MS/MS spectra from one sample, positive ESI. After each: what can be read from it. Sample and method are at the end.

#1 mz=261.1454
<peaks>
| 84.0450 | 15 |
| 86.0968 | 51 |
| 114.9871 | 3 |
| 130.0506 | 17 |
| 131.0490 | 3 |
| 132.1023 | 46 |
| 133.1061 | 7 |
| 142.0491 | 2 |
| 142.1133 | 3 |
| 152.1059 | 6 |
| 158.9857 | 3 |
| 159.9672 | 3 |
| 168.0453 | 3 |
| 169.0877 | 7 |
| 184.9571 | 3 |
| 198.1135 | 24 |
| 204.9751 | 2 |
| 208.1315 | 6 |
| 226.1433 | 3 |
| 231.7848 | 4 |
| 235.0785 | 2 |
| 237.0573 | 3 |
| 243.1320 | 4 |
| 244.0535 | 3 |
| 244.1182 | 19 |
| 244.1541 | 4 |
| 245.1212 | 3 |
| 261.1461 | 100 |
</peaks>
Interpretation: Level 3: C11H20N2O5 | [M+H]+ | gamma-Glutamylleucine or isomer | CC(C)CC(N=C(O)CCC(N)C(=O)O)C(=O)O. RT = 96 s.
Assigned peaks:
  84.0450 C4H6NO+ (C7H15NO4 lost)
  86.0968 C5H12N+ (C6H9NO5 lost)
  130.0506 C5H8NO3+ (C6H13NO2 lost)
  132.1023 C6H14NO2+ (C5H7NO3 lost)
  142.0491 C6H8NO3+ (C5H13NO2 lost)
  169.0877 C9H13O3+ (C2H8N2O2 lost)
  198.1135 C10H16NO3+ (CH5NO2 lost)
  244.1182 C11H18NO5+ (NH3 lost)
  261.1461 C11H21N2O5+ (precursor)

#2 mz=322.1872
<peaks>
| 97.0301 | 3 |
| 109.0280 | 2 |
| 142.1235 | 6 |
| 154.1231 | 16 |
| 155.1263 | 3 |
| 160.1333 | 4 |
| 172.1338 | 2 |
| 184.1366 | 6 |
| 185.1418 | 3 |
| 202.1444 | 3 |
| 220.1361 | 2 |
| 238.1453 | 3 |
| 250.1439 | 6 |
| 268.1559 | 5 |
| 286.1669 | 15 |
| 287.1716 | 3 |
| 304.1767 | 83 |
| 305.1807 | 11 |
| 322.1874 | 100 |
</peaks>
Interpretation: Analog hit: a known compound | O=CC(NCC(O)CO)C(O)C(O)C(O)CO | [M+H]+ | delta +68.0626 | +C5H8. Formula C14H27NO7, [M+H]+. The formula is firmer than the structure. RT = 97 s.
Assigned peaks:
  142.1235 C8H16NO+ (C6H12O6 lost)
  154.1231 C9H16NO+ (C5H12O6 lost)
  160.1333 C8H18NO2+ (C6H10O5 lost)
  172.1338 C9H18NO2+ (C5H10O5 lost)
  202.1444 C10H20NO3+ (C4H8O4 lost)
  238.1453 C13H20NO3+ (CH8O4 lost)
  250.1439 C14H20NO3+ (H8O4 lost)
  268.1559 C14H22NO4+ (3 H2O lost)
  286.1669 C14H24NO5+ (2 H2O lost)
  304.1767 C14H26NO6+ (H2O lost)
  322.1874 C14H28NO7+ (precursor)

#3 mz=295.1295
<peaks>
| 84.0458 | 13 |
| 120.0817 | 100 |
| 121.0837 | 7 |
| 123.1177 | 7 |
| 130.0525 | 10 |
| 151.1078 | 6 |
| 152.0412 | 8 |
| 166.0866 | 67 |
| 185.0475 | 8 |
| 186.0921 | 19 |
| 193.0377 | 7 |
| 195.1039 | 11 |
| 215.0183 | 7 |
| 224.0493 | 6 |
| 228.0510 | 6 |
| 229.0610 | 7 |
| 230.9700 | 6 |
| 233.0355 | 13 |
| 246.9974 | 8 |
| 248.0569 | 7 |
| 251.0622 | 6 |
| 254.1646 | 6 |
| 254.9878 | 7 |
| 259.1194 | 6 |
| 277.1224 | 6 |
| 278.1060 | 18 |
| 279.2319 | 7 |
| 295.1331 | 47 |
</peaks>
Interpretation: [M+H]+ of C14H18N2O5. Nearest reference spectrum Glutamylphenylalanine, C(=O)(O)C(N)CCC(=O)NC(Cc1ccccc1)C(=O)O; the fit is partial, so an isomer is as likely. RT = 98 s.
Assigned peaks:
  84.0458 C4H6NO+
  120.0817 C8H10N+ (C6H9NO5 lost)
  166.0866 C9H12NO2+ (C5H7NO3 lost)
  186.0921 C12H12NO+ (C2H7NO4 lost)
  295.1331 C14H19N2O5+ (precursor)

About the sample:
Source: Homo sapiens
MS platform: maXis 4G
Study design: Blood plasma from a twin cohort with healthy individuals and patients with liver cirrhosis (NAFLD), plus mouse samples from germ-free and specific-pathogen-free animals, profiled by untargeted LC-MS metabolomics. The design supports comparing cirrhosis with healthy plasma.
Preparation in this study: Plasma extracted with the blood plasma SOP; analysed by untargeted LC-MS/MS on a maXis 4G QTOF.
Clinical group: liver cirrhosis
Material: blood plasma
Study: Nobel twin study blood plasma
